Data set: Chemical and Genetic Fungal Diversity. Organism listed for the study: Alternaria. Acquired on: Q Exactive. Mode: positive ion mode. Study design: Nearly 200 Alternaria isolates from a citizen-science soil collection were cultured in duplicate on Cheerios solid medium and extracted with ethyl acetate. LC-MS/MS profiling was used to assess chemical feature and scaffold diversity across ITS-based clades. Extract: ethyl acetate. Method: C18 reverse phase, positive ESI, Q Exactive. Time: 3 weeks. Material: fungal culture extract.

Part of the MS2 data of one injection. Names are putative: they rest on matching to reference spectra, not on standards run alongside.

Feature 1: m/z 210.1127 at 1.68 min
70.0652[100] "C4H8N+"; 96.0444[41] "C5H6NO+"; 110.0601[10] "C6H8NO+"; 123.0441[16] "C7H7O2+ loss of C4H9NO"; 164.1071[27] "C10H14NO+ loss of CH2O2"; 165.0547[12] "C9H9O3+ loss of C2H7N"; 192.0655[9]; 192.1018[11] "C11H14NO2+ loss of H2O"; 193.0498[9]; 210.1125[29] "precursor"
What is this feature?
Composition C11H16NO3+; not identified further.

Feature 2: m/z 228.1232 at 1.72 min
70.0652[100] "C4H8N+"; 85.0284[4] "C4H5O2+"; 96.0444[28] "C5H6NO+"; 113.0597[4]; 159.0652[7] "C7H11O4+ loss of C4H7N"; 164.1071[9]; 192.1020[5] "C11H14NO2+ loss of 2 H2O"; 210.1126[32] "C11H16NO3+ loss of H2O"; 228.1232[9] "precursor"
What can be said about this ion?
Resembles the [M+H]+ spectrum of *N1C=CCC1 with * = one 11:1;O3 acyl chain (m/z 284.1856); the precursor differs by -C4H8. Formula C11H17NO4, [M+H]+. The formula is firmer than the structure.

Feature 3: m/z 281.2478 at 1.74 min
57.0702[36] "C4H9+"; 69.0700[94] "C5H9+"; 81.0700[58] "C6H9+"; 83.0856[85] "C6H11+"; 95.0856[65] "C7H11+"; 97.1013[100] "C7H13+"; 109.1013[44] "C8H13+"; 111.1169[49] "C8H15+"; 245.2265[72] "C18H29+ loss of 2 H2O"; 263.2371[63] "C18H31O+ loss of H2O"
Best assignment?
Lipid FA 18:2 (C18H32O2, [M+H]+), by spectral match.
